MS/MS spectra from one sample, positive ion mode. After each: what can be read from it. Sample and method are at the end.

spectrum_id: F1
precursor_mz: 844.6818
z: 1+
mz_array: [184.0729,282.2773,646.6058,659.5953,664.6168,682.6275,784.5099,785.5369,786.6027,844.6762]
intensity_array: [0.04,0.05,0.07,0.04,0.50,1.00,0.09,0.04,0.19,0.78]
Level 4: C48H93NO10 | [M+H]+. Retention 446 s.
Peak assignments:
  844.6762 C48H94NO10+ (precursor)
  786.6027 C44H84NO10+
  682.6275 C42H84NO5+
  282.2773 C18H36NO+

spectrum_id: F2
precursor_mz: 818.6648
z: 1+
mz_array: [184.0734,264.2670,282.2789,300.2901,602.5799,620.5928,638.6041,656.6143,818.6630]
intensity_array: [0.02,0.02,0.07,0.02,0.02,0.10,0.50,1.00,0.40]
C46H92NO10+; most likely C46H91NO10 as [M+H]+. No structure assigned. Estimated probability 1.00. Retention 449 s.
Peak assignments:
  818.6630 C46H92NO10+ (precursor)
  656.6143 C40H82NO5+
  638.6041 C40H80NO4+
  620.5928 C40H78NO3+
  282.2789 C18H36NO+

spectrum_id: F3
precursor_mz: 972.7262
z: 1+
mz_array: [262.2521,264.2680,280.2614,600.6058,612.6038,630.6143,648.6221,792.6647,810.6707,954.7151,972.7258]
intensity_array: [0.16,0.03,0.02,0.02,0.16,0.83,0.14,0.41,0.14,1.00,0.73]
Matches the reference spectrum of Hex2Cer 42:2;O2: C54H101NO13, ion [M+H]+. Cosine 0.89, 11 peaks. Retention 457 s.
Peak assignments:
  972.7258 C54H102NO13+ (precursor)
  954.7151 C54H100NO12+
  648.6221 C42H82NO3+
  630.6143 C42H80NO2+
  612.6038 C42H78NO+
  264.2680 C18H34N+
  262.2521 C18H32N+

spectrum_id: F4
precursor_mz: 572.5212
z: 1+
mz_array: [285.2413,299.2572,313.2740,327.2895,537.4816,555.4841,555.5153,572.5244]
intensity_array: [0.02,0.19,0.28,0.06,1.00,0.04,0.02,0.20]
[M+NH4]+ of DG 15:0_16:0, C34H66O5 (rule-based lipid annotation). Retention 458 s.
Peak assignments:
  572.5244 C34H70NO5+ (precursor)
  327.2895 C20H39O3+
  313.2740 C19H37O3+
  299.2572 C18H35O3+

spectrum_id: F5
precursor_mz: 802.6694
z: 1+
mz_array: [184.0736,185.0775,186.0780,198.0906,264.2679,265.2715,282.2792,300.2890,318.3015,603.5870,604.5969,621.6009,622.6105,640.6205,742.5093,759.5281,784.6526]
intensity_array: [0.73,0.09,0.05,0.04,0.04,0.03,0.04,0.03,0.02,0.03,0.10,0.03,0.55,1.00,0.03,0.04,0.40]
Formula only (level 4): C46H91NO9, [M+H]+. Retention 459 s.
Peak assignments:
  640.6205 C40H82NO4+
  622.6105 C40H80NO3+
  604.5969 C40H78NO2+
  264.2679 C18H34N+

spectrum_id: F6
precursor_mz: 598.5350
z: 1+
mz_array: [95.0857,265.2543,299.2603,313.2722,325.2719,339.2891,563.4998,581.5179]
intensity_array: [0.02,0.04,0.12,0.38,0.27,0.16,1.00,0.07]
Fragments are those of a diacylglycerol. Mass fits DG 33:1, C36H68O5, as [M+NH4]+. Sum composition; the individual chains are not resolved. Retention 463 s.
Peak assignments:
  581.5179 C36H69O5+
  563.4998 C36H67O4+
  339.2891 C21H39O3+
  325.2719 C20H37O3+
  313.2722 C19H37O3+

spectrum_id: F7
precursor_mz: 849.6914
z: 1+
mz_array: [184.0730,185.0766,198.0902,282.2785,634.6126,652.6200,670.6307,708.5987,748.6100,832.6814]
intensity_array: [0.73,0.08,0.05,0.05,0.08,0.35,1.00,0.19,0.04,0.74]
[M+NH4]+ of PC 39:0, C47H94NO8P. Estimated probability 0.92. Retention 465 s.
Peak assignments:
  832.6814 C47H95NO8P+
  634.6126 C41H80NO3+
  282.2785 C18H36NO+

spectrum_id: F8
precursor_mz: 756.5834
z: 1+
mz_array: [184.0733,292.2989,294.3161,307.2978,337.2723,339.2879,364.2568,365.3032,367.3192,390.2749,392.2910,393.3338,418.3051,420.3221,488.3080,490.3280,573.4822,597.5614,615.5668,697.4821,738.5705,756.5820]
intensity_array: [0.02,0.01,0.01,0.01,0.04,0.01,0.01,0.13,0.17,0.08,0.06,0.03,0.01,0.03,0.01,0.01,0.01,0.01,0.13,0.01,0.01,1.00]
The ion is C43H83NO7P+. Estimated probability 0.97. Retention 469 s.
Peak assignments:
  756.5820 C43H83NO7P+ (precursor)
  615.5668 C41H75O3+
  490.3280 C25H49NO6P+
  420.3221 C22H47NO4P+
  418.3051 C22H45NO4P+
  393.3338 C25H45O3+
  367.3192 C23H43O3+
  365.3032 C23H41O3+
  339.2879 C21H39O3+
  337.2723 C21H37O3+
  292.2989 C20H38N+

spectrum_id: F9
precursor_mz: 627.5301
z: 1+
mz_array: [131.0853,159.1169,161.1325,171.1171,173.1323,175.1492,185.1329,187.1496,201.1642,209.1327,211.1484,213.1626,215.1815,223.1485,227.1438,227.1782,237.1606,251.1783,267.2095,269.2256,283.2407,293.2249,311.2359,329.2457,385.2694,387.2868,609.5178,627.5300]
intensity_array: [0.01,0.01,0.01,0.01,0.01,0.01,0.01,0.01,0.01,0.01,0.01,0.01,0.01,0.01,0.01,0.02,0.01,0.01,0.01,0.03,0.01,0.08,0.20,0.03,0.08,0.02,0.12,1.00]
The ion is C41H71O4+. Class: Glycerolipids. Estimated probability 0.99. Retention 476 s.
Peak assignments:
  627.5300 C41H71O4+ (precursor)
  609.5178 C41H69O3+
  387.2868 C25H39O3+
  329.2457 C22H33O2+
  311.2359 C22H31O+
  293.2249 C22H29+
  283.2407 C21H31+
  269.2256 C20H29+
  267.2095 C20H27+
  227.1782 C17H23+
  223.1485 C17H19+
  213.1626 C16H21+
  211.1484 C16H19+
  209.1327 C16H17+
  185.1329 C14H17+
  175.1492 C13H19+
  171.1171 C13H15+
  161.1325 C12H17+
  159.1169 C12H15+
  131.0853 C10H11+

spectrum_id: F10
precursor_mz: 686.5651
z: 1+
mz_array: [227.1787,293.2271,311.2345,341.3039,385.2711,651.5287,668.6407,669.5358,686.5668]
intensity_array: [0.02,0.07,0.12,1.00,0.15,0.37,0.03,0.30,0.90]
The ion is C43H76NO5+. Estimated probability 1.00. Retention 479 s.
Peak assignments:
  686.5668 C43H76NO5+ (precursor)
  651.5287 C43H71O4+
  385.2711 C25H37O3+
  341.3039 C21H41O3+
  311.2345 C22H31O+
  293.2271 C22H29+

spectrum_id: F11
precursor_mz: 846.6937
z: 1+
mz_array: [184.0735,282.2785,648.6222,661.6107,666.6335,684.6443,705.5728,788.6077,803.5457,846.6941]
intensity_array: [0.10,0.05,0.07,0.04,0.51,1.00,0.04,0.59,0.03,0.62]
C48H96NO10+; most likely C48H95NO10 as [M+H]+. No structure assigned. Class: Sphingolipids. Estimated probability 0.96. Retention 482 s.
Peak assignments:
  846.6941 C48H96NO10+ (precursor)
  684.6443 C42H86NO5+
  666.6335 C42H84NO4+
  648.6222 C42H82NO3+
  282.2785 C18H36NO+

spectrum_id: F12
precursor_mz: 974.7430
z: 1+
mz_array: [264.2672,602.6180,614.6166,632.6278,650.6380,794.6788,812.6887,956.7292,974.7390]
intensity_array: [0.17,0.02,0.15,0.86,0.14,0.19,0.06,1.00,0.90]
C54H104NO13+; most likely C54H103NO13 as [M+H]+. No structure assigned. Estimated probability 1.00. Retention 485 s.
Peak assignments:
  974.7390 C54H104NO13+ (precursor)
  956.7292 C54H102NO12+
  650.6380 C42H84NO3+
  632.6278 C42H82NO2+
  614.6166 C42H80NO+
  264.2672 C18H34N+

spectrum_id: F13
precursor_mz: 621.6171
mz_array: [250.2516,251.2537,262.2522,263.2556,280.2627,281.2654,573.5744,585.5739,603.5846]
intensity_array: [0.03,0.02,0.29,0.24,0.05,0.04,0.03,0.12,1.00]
Not annotated. Retention 486 s.

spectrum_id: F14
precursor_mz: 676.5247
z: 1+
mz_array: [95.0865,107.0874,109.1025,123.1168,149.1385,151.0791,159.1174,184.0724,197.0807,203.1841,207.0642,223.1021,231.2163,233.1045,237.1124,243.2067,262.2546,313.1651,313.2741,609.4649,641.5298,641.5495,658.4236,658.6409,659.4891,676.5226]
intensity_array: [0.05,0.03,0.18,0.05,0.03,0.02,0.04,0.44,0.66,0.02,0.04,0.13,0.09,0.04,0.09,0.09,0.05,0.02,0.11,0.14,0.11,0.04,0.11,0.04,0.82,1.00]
Lipid: PC O-29:1 (C37H74NO7P, [M+H]+). Retention 487 s.
Peak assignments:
  676.5226 C37H75NO7P+ (precursor)
  609.4649 C36H66O5P+
  313.2741 C19H37O3+
  262.2546 C18H32N+
  237.1124 C13H17O4+
  207.0642 C11H11O4+
  197.0807 C10H13O4+
  159.1174 C12H15+
  123.1168 C9H15+
  109.1025 C8H13+
  95.0865 C7H11+

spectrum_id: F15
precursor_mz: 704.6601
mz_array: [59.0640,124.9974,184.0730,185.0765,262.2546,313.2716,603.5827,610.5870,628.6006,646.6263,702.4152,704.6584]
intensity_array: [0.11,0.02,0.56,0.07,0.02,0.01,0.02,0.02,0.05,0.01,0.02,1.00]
Unassigned. Retention 487 s.

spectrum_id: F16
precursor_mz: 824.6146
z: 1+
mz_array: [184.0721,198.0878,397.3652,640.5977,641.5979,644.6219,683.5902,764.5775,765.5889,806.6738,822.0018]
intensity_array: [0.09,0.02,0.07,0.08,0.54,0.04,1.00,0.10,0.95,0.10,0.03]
The ion is C47H87NO8P+. Class: Glycerophospholipids. Estimated probability 0.96. Retention 487 s.
Peak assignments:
  641.5979 C40H82O3P+
  397.3652 C25H49O3+

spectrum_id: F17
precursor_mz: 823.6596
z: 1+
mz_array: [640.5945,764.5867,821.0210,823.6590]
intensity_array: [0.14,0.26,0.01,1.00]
[M+Na]+ of SM 41:1;O2, C46H93N2O6P. Estimated probability 0.95. Retention 489 s.
Peak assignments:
  823.6590 C46H93N2NaO6P+ (precursor)
  764.5867 C43H84NNaO6P+

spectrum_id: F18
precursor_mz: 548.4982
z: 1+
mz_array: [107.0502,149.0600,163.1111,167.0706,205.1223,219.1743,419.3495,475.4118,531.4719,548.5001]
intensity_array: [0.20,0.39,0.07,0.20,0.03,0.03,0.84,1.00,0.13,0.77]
The ion is C35H66NO3+. Class: Fatty Acyls. Estimated probability 1.00. Retention 493 s.
Peak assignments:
  548.5001 C35H66NO3+ (precursor)
  531.4719 C35H63O3+
  475.4118 C31H55O3+
  419.3495 C27H47O3+
  167.0706 C9H11O3+
  163.1111 C11H15O+
  149.0600 C9H9O2+
  107.0502 C7H7O+

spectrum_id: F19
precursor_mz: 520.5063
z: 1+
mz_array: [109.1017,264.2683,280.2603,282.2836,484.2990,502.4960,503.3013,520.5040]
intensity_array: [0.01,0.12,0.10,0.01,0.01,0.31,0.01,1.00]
Head-group and chain ions give ceramide: Cer 18:1;O2/16:0, C34H67NO3, [M+H-H2O]+. Retention 494 s.
Peak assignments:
  520.5040 C34H66NO2+ (precursor)
  502.4960 C34H64NO+
  264.2683 C18H34N+

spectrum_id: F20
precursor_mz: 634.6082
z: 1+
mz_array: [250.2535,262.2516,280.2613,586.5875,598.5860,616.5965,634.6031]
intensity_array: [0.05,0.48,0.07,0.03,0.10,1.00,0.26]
C41H80NO3+; most likely C41H79NO3 as [M+H]+. No structure assigned. Estimated probability 0.99. Retention 496 s.
Peak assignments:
  616.5965 C41H78NO2+
  598.5860 C41H76NO+
  280.2613 C18H34NO+
  262.2516 C18H32N+
  250.2535 C17H32N+

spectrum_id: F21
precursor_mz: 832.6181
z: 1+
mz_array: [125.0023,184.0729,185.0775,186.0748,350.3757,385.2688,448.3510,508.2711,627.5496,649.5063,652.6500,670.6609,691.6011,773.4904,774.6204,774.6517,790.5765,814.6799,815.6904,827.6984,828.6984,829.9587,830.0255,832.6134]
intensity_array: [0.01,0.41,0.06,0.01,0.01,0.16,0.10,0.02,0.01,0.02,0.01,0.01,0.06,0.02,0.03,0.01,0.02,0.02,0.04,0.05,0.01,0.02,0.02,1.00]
The ion is C49H87NO7P+. Class: Glycerophospholipids. Estimated probability 0.96. Retention 497 s.
Peak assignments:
  832.6134 C49H87NO7P+ (precursor)
  790.5765 C46H81NO7P+
  691.6011 C47H79O3+
  448.3510 C24H51NO4P+
  385.2688 C18H42O6P+

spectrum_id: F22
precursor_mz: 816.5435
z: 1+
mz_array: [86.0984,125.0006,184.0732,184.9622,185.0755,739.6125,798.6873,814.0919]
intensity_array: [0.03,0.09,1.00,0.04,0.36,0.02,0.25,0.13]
Precursor ion composition C47H79NO8P+; no structure assigned. Retention 499 s.
Peak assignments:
  125.0006 C2H6O4P+

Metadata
Organism: Mus musculus
Study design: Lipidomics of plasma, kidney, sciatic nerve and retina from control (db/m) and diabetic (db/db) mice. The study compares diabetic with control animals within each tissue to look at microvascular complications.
Genotype: db/m
Material: kidney
Enos background: +/+
Health: control
Project: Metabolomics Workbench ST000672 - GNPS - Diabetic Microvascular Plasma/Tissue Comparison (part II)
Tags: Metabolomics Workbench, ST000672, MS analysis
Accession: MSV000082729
